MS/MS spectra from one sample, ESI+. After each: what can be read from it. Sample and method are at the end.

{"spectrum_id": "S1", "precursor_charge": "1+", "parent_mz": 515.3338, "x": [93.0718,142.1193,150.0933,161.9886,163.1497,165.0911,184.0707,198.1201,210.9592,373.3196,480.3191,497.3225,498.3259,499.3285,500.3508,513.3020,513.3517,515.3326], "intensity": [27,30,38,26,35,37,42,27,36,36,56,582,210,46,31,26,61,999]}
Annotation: Ion C29H48NaO6+, likely [M+Na]+ of C29H48O6; structure open. Estimated probability 0.93. Eluted at 472 s.
Assigned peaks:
165.0911 C10H13O2+
497.3225 C29H46NaO5+ (H2O lost)
515.3326 C29H48NaO6+ precursor

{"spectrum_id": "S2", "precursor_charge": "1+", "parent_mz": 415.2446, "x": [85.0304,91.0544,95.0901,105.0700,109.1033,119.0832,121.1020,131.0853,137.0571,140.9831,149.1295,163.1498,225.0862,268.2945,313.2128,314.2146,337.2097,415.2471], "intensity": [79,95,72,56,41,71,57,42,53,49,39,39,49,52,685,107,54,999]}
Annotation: Composition C23H36NaO5+; not identified further. Estimated probability 0.91. Eluted at 473 s.
Assigned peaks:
91.0544 C7H7+
105.0700 C8H9+
131.0853 C10H11+
137.0571 C6H10NaO2+
313.2128 C19H30NaO2+
415.2471 C23H36NaO5+ precursor

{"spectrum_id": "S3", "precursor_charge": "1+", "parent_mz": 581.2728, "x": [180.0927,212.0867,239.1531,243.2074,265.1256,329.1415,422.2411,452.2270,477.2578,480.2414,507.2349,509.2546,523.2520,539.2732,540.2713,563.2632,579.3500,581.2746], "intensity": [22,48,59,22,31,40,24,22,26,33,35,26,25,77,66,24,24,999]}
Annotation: C27H34FN10O4+ fits the precursor and fragments; [M+H]+ of C27H33FN10O4. Structure not assigned. Eluted at 264 s.
Assigned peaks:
180.0927 C9H11FN3+
212.0867 C14H11FN+
239.1531 C16H19N2+
243.2074 C13H27N2O2+
523.2520 C24H31N10O4+ (C3H3F lost)
539.2732 C26H34FN9O3+•
540.2713 C25H33FN10O3+•
563.2632 C27H32FN10O3+ (H2O lost)
581.2746 C27H34FN10O4+ precursor

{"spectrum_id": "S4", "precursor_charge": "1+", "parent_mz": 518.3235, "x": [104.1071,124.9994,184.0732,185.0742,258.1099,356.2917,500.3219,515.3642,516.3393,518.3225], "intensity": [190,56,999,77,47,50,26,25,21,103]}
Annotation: [M+H]+ of LPC 18:3, C26H48NO7P (rule-based lipid annotation). Double-bond position and branching are not determined. Eluted at 378 s.
Assigned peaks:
104.1071 C5H14NO+
124.9994 C2H6O4P+
184.0732 C5H15NO4P+
258.1099 C8H21NO6P+
518.3225 C26H49NO7P+ precursor

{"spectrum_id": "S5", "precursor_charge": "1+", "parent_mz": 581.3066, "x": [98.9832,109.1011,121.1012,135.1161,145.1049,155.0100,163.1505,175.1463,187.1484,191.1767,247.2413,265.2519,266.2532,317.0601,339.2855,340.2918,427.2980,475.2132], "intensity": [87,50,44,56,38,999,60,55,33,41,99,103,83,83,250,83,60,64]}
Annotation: Ion C27H50O11P+, likely [M+H-H2O]+ of C27H51O12P; structure open. Estimated probability 0.93. Eluted at 436 s.
Assigned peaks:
98.9832 H4O4P+
109.1011 C8H13+
121.1012 C9H13+
135.1161 C10H15+
155.0100 C3H8O5P+
247.2413 C18H31+
265.2519 C18H33O+
427.2980 C24H44O4P+

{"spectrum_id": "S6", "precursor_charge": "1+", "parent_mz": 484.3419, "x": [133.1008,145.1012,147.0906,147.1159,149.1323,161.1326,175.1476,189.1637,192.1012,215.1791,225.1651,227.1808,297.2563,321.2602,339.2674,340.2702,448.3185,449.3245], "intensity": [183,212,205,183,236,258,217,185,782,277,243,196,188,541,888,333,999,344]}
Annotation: Ion C30H46NO4+, likely [M+H]+ of C30H45NO4; structure open. Likely class: Steroids and steroid derivatives. Estimated probability 0.95. Eluted at 413 s.
Assigned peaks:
133.1008 C10H13+
145.1012 C11H13+
147.1159 C11H15+
149.1323 C11H17+
161.1326 C12H17+
175.1476 C13H19+
189.1637 C14H21+
192.1012 C11H14NO2+
215.1791 C16H23+
297.2563 C22H33+
339.2674 C24H35O+
448.3185 C30H42NO2+ (2 H2O lost)
Structure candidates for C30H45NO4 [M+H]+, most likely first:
CC(CCC(=O)Nc1ccccc1O)C1CCC2C3CCC4CC(O)CCC4(C)C3CC(O)C12C (in silico) 0.13
none of these 0.87

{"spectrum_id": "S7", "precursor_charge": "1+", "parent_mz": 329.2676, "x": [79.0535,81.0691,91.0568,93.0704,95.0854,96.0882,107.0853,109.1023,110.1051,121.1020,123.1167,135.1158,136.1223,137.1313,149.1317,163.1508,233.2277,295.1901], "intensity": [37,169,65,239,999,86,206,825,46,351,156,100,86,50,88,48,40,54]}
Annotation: Composition C19H37O4+; not identified further. This ion alone may not settle the call. Estimated probability 0.94. Eluted at 536 s.
Assigned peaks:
81.0691 C6H9+
93.0704 C7H9+
95.0854 C7H11+
107.0853 C8H11+
123.1167 C9H15+
135.1158 C10H15+
137.1313 C10H17+
149.1317 C11H17+

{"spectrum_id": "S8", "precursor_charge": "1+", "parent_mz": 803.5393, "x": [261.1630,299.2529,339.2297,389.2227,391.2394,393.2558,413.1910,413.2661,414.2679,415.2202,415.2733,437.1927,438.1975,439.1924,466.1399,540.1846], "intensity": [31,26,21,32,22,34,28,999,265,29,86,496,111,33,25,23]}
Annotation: Composition C48H76NaO8+; not identified further. Likely class: Steroids and steroid derivatives. Estimated probability 0.98. Eluted at 370 s.
Assigned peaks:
437.1927 C24H30NaO6+

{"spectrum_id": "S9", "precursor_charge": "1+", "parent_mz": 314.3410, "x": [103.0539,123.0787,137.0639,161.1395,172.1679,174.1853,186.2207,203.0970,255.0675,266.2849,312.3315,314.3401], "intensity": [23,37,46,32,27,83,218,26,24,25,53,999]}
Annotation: Composition C20H44NO+; not identified further. Estimated probability 0.97. Eluted at 313 s.
Assigned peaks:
174.1853 C10H24NO+
186.2207 C12H28N+
266.2849 C18H36N+ (C2H8O lost)
314.3401 C20H44NO+ precursor
Structure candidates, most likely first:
decyl-(8-hydroxyoctyl)-dimethylazanium, CCCCCCCCCC[N+](C)(C)CCCCCCCCO as [M]+ 0.04
tributyl(8-hydroxyoctyl)azanium, CCCC[N+](CCCC)(CCCC)CCCCCCCCO as [M]+ 0.03
CCCCCCCCN(CCCC)CCCCCCCCO as [M+H]+ (in silico) 0.03
none of these 0.90

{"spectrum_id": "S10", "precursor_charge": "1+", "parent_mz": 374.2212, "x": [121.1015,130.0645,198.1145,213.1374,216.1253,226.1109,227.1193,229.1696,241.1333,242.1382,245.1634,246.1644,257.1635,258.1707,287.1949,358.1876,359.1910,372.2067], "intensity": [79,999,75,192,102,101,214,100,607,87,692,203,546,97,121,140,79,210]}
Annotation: Ion C24H28N3O+, likely [M+H]+ of C24H27N3O; structure open. Likely class: Indoles and derivatives. Estimated probability 0.92. Eluted at 495 s.
Assigned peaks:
121.1015 C9H13+
130.0645 C9H8N+
213.1374 C14H17N2+
216.1253 C13H16N2O+•
229.1696 C15H21N2+
241.1333 C15H17N2O+
245.1634 C15H21N2O+
257.1635 C16H21N2O+

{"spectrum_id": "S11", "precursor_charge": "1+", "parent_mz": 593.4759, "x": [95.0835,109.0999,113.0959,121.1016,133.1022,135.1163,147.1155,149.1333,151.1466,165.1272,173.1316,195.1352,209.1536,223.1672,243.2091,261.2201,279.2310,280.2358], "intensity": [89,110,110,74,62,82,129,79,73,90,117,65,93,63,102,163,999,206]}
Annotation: Composition C36H65O6+; not identified further. Likely class: Fatty Acyls. Estimated probability 1.00. Eluted at 522 s.
Assigned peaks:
113.0959 C7H13O+
121.1016 C9H13+
135.1163 C10H15+
165.1272 C11H17O+
173.1316 C13H17+
209.1536 C13H21O2+
261.2201 C18H29O+
279.2310 C18H31O2+

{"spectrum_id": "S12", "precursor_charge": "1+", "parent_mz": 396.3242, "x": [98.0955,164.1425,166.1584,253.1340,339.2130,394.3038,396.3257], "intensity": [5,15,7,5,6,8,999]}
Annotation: Composition C27H42NO+; not identified further. Estimated probability 0.98. Eluted at 269 s.
Assigned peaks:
98.0955 C6H12N+
164.1425 C11H18N+
166.1584 C11H20N+
396.3257 C27H42NO+ precursor

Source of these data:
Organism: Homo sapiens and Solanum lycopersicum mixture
MS platform: maXis
Preparation in this study: Extraction in 70/30 MeOH/water, Oasis HLB SPE, resuspension with amitriptyline internal standard. UHPLC on Kinetex C18 or C18 polar columns, Maxis II qTOF, positive mode, triplicate injections.
Material: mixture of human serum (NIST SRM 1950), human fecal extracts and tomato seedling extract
Serum percent: 0
Extract: 70/30 methanol/water, SPE Oasis HLB
Dataset: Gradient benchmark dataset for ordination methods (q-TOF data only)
